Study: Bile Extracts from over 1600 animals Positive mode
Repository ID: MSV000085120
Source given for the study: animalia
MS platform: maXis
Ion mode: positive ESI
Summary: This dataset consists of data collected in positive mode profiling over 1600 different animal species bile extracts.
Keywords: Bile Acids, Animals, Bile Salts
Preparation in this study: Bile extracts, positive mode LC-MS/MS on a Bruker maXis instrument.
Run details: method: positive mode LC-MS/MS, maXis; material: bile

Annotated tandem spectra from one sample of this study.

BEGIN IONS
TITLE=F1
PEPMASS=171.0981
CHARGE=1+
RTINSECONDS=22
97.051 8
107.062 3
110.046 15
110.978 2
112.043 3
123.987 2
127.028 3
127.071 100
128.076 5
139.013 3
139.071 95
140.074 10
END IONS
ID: Likely formula C5H10N6O ([M+H]+, ion C5H11N6O+). (p = 0.95).
Structure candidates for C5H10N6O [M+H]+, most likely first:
- 2-N-(methoxymethyl)-1,3,5-triazine-2,4,6-triamine, COCNc1nc(N)nc(N)n1, p=0.46
- not listed, p=0.54

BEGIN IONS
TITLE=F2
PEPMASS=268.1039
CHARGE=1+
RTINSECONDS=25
97.069 6
119.031 7
123.096 5
127.070 9
136.033 8
136.061 100 C5H6N5+
137.046 37 C5H5N4O+
137.072 4 C7H9N2O+
139.073 11
149.087 4
191.103 7
192.076 6 C9H10N3O2+
193.085 5
194.083 4
194.963 5
205.143 4
209.096 4
250.101 4
END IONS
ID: Likely formula C10H13N5O4 ([M+H]+, ion C10H14N5O4+). (p = 0.92).
Structure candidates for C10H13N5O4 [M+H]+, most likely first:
- Adenosine, Nc1ncnc2c1ncn2C1OC(CO)C(O)C1O, p=0.38
- not listed, p=0.62

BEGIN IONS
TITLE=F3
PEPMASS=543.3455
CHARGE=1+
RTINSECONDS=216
126.020 14 C2H8NO3S+
135.117 6 C10H15+
147.117 5 C11H15+
159.117 5 C12H15+
161.131 8 C12H17+
163.112 5 C11H15O+
163.147 7 C12H19+
175.147 8 C13H19+
177.127 14 C12H17O+
189.124 5 C8H17N2O3+
201.163 5 C15H21+
208.064 13 C7H14NO4S+
215.177 7
288.124 5
302.143 7 C14H24NO4S+
339.264 6 C19H35N2O3+
464.280 9 C26H42NO4S+
543.344 100 C28H51N2O6S+ precursor
END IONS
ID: Tentative composition C28H51N2O6S+. (p = 0.59).
Structure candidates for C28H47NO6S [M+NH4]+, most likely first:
- CC(CCC=CC(=O)NCCS(=O)(=O)O)C1CCC2C3C(O)CC4CC(O)CCC4(C)C3CCC12C, p=0.23
- not listed, p=0.77

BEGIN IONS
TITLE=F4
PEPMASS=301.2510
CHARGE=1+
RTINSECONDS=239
95.084 14 C7H11+
105.069 30 C8H9+
107.084 32 C8H11+
119.085 34 C9H11+
133.100 26 C10H13+
145.100 15 C11H13+
147.116 29 C11H15+
149.129 20
159.118 21 C12H15+
161.132 14 C12H17+
173.134 24 C13H17+
175.148 100 C13H19+
176.151 16
187.146 41 C14H19+
189.161 20 C14H21+
201.161 26 C15H21+
227.178 17 C17H23+
283.241 28 C21H31+
END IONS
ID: The ion is C21H33O+. (p = 1.00)

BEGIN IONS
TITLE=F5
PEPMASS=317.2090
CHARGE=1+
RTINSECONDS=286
109.102 42 C8H13+
121.101 34 C9H13+
123.117 37 C9H15+
145.101 35 C11H13+
147.117 39 C11H15+
149.094 44
159.117 30 C12H15+
187.076 100 C12H11O2+
188.082 31
197.133 49 C15H17+
211.149 50 C16H19+
215.141 38 C15H19O+
253.195 59 C19H25+
254.199 38
271.174 35
271.202 34
315.179 31
317.211 46 C20H29O3+ precursor
END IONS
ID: The ion is C20H29O3+. (p = 1.00)

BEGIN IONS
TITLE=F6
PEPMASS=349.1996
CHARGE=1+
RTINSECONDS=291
107.085 14 C8H11+
145.100 11 C11H13+
163.075 22 C10H11O2+
167.071 14 C9H11O3+
173.131 12 C13H17+
175.112 45 C12H15O+
183.115 20 C14H15+
187.147 22 C14H19+
197.099 11
197.133 15 C15H17+
221.117 13 C13H17O3+
225.126 13
225.164 16 C17H21+
239.177 18 C18H23+
243.172 12 C17H23O+
267.175 36 C19H23O+
285.183 100 C19H25O2+
286.186 18
END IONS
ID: Likely formula C20H28O5 ([M+H]+, ion C20H29O5+). (p = 0.94)

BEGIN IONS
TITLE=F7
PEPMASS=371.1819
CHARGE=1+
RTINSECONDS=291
145.090 2
147.121 4
149.099 2
157.108 2
163.146 3
171.117 2 C13H15+
173.129 3
183.115 2
187.073 2
197.094 4
227.149 2
237.001 2
237.084 2
268.176 2
307.162 2
327.192 4 C19H28NaO3+
355.273 2
371.181 100 C20H28NaO5+ precursor
END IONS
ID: Likely formula C20H28O5 ([M+Na]+, ion C20H28NaO5+). Another ion of the same compound would help confirm this. (p = 0.92)

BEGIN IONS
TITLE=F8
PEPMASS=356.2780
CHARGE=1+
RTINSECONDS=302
105.070 6 C8H9+
107.083 7
144.105 11
145.105 11
147.113 9
157.102 6 C12H13+
159.117 6 C12H15+
161.132 8 C12H17+
195.133 7
195.173 100 C13H23O+
196.173 15
211.144 6
213.182 88 C13H25O2+
214.184 15
253.195 6 C19H25+
297.204 41 C17H29O4+
298.208 14
356.281 20 C20H38NO4+ precursor
END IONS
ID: The ion is C20H38NO4+. Class: Fatty Acyls. (p = 0.99)

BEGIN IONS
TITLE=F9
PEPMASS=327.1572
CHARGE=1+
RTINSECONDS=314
211.109 28 C15H15O+
213.126 8 C15H17O+
221.095 7 C16H13O+
224.083 10
228.084 7
238.098 23
239.106 66 C16H15O2+
240.109 19
241.118 14
253.126 7
266.102 8
266.132 15
281.153 100 C19H21O2+
282.153 24
283.169 10 C19H23O2+
284.143 10
299.161 36 C19H23O3+
300.161 13
END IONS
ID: The ion is C20H23O4+. (p = 1.00).
Structure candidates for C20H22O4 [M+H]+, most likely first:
- triptonolide, CC(C)c1ccc2c(c1O)C(=O)CC1C3=C(CCC21C)C(=O)OC3, p=0.08
- CC(C)c1cc2c(cc1O)C1(C)CCCC3(C)C(=O)OC(=C31)C2=O, p=0.05
- not listed, p=0.87

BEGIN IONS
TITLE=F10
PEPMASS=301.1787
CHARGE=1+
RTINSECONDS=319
95.086 17 C7H11+
107.084 10 C8H11+
109.101 63 C8H13+
131.085 100 C10H11+
133.065 54 C9H9O+
143.084 24 C11H11+
145.100 26 C11H13+
147.077 21
155.084 18 C12H11+
159.083 13
185.096 18 C13H13O+
197.134 12 C15H17+
211.148 20 C16H19+
213.162 13 C16H21+
237.161 14 C18H21+
255.175 92 C18H23O+
256.174 15
301.180 31 C19H25O3+ precursor
END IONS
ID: Likely formula C19H24O3 ([M+H]+, ion C19H25O3+). (p = 0.94).
Structure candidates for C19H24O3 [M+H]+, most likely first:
- Angustanoic acid G, CC(=O)c1ccc2c(c1)CCC1C(C)(C(=O)O)CCCC21C, p=0.49
- not listed, p=0.51

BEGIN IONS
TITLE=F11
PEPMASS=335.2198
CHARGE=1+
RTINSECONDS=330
121.100 98 C9H13+
133.101 25 C10H13+
135.115 32
139.109 35
143.081 30
147.117 70 C11H15+
149.095 29 C10H13O+
159.114 49
161.133 53 C12H17+
171.116 45 C13H15+
173.133 40 C13H17+
187.150 45 C14H19+
197.133 41
243.210 100 C18H27+
244.212 30
253.193 52 C19H25+
271.202 70 C19H27O+
289.216 31 C19H29O2+
END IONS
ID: The ion is C20H31O4+. (p = 1.00)

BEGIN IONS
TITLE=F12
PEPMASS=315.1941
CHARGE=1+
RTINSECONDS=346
131.083 3
145.063 5 C10H9O+
147.081 7 C10H11O+
157.064 4 C11H9O+
163.112 3 C11H15O+
171.080 10 C12H11O+
173.095 3 C12H13O+
187.111 100 C13H15O+
188.114 14
199.111 15 C14H15O+
200.114 4
209.131 5 C16H17+
213.127 12 C15H17O+
214.131 3
215.143 4
227.141 9 C16H19O+
269.190 4 C19H25O+
315.195 14 C20H27O3+ precursor
END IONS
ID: C20H26O3, seen as [M+H]+. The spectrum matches 1,4a-dimethyl-9-oxo-7-propan-2-yl-3,4,10,10a-tetrahydro-2H-phenanthrene-1-carboxylic acid, CC(C)c1ccc2c(c1)C(=O)CC1C(C)(C(=O)O)CCCC21C (MSI level 2).

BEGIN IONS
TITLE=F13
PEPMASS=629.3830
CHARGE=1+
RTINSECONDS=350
187.110 44 C13H15O+
188.113 6
199.111 3
227.146 3
269.188 8 C19H25O+
315.194 100 C20H27O3+
316.201 20
317.209 13 C20H29O3+
318.216 2
337.171 3
END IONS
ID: The ion is C40H53O6+. (p = 0.96)

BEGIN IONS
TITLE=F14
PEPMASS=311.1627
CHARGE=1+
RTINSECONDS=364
195.080 15 C14H11O+
195.117 38 C15H15+
196.124 14
205.099 8 C16H13+
208.087 13
222.102 57
223.111 100 C16H15O+
224.119 24
225.100 11
225.127 18 C16H17O+
237.123 9
237.164 8 C18H21+
250.134 16
265.156 90 C19H21O+
266.163 20
267.176 9 C19H23O+
268.150 11
283.161 20
END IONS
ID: The ion is C20H23O3+. (p = 0.97)

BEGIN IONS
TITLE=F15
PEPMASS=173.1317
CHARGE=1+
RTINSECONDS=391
103.051 4
115.053 7 C9H7+
116.062 11
128.055 5
128.073 3
129.071 18 C10H9+
131.025 3
131.084 100 C10H11+
132.088 22
133.093 5
143.084 9 C11H11+
157.100 4 C12H13+
END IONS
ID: The ion is C13H17+. (p = 1.00).
Structure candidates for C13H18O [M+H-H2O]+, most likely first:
- 4-(4-propan-2-ylphenyl)but-3-en-2-ol, CC(O)C=Cc1ccc(C(C)C)cc1, p=0.06
- 2-(5,6,7,8-tetrahydronaphthalen-2-yl)propan-2-ol, CC(C)(O)c1ccc2c(c1)CCCC2, p=0.05
- not listed, p=0.89

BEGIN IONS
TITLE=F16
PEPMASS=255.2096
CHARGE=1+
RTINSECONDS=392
115.056 3
117.067 5
128.061 5
129.065 9
131.085 88 C10H11+
132.086 11
141.070 4
143.085 46 C11H11+
144.086 5
147.117 3
155.087 3
157.100 5 C12H13+
159.115 6 C12H15+
171.114 3
173.132 100 C13H17+
174.135 19
185.132 74 C14H17+
186.134 14
END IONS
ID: The ion is C19H27+. (p = 0.99).
Structure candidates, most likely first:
- 18-Norabieta-8,11,13-trien-4-ol, CC(C)c1ccc2c(c1)CCC1C(C)(O)CCCC21C as [M+H-H2O]+, p=0.24
- CC1=CCCC2(C)c3ccc(C(C)C)cc3CCC12 as [M+H]+ (in silico), p=0.06
- CC1=CCC2(C)c3ccc(C(C)C)cc3CCC2C1 as [M+H]+, p=0.04
- not listed, p=0.66

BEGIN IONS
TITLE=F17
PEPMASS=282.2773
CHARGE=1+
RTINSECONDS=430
95.085 57 C7H11+
97.064 61 C6H9O+
97.101 54 C7H13+
100.075 40 C5H10NO+
107.083 67
111.079 56 C7H11O+
114.092 55 C6H12NO+
121.099 76
128.102 28
135.115 87 C10H15+
139.109 50
142.118 30
149.133 96 C11H17+
191.179 36
240.267 76 C16H34N+
247.244 48 C18H31+
265.248 44
282.277 100 C18H36NO+ precursor
END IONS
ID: The ion is C18H36NO+. Class: Fatty Acyls. (p = 1.00)

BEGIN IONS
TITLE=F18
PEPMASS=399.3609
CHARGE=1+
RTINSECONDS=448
95.086 31 C7H11+
105.069 34 C8H9+
131.085 43 C10H11+
133.101 28 C10H13+
135.118 32 C10H15+
147.118 48 C11H15+
149.132 23 C11H17+
159.116 100 C12H15+
161.132 45 C12H17+
171.116 20 C13H15+
173.131 38 C13H17+
187.149 33 C14H19+
199.153 40
213.162 30 C16H21+
227.178 31 C17H23+
381.344 80
382.347 29
399.357 24 C28H47O+ precursor
END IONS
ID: The ion is C28H47O+. Class: Steroids and steroid derivatives. (p = 1.00)

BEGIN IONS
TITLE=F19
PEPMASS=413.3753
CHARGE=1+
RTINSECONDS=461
109.101 23 C8H13+
121.094 19
131.084 22 C10H11+
133.100 26 C10H13+
135.116 28 C10H15+
145.101 39 C11H13+
147.115 30 C11H15+
159.117 100 C12H15+
161.131 29 C12H17+
171.118 19 C13H15+
173.131 43 C13H17+
187.150 41
213.161 53 C16H21+
215.175 21
227.177 21 C17H23+
395.367 60 C29H47+
396.376 23
413.370 25
END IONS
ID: The ion is C29H49O+. (p = 0.99)

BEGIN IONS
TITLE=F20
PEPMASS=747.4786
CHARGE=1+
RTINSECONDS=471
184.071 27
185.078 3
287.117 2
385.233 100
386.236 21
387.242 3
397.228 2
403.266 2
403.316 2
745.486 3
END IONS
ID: The ion is C44H68NaO8+. (p = 0.96)

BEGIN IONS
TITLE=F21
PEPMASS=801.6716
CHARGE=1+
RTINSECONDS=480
184.072 6
365.319 2
383.331 3
399.247 15
400.252 4
401.339 100 C27H45O2+
402.343 31
403.341 5
END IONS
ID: The ion is C54H89O4+. Class: Steroids and steroid derivatives. (p = 1.00)

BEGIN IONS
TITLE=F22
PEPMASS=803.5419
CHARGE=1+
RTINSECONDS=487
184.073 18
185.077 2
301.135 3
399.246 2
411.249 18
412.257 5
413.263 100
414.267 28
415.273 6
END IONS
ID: The ion is C48H76NaO8+. (p = 1.00)

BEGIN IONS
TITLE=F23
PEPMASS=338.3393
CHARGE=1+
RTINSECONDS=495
95.085 64 C7H11+
97.100 64 C7H13+
100.074 83 C5H10NO+
107.084 100 C8H11+
109.101 66 C8H13+
111.077 49
114.089 74
121.099 73
125.094 54 C8H13O+
128.107 39 C7H14NO+
135.117 91 C10H15+
139.111 42 C9H15O+
149.132 69 C11H17+
163.148 39 C12H19+
296.330 46 C20H42N+
303.304 49 C22H39+
321.315 50 C22H41O+
338.339 93 C22H44NO+ precursor
END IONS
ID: C22H43NO, [M+H]+: FA 22:1 amide or an isomer (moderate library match).
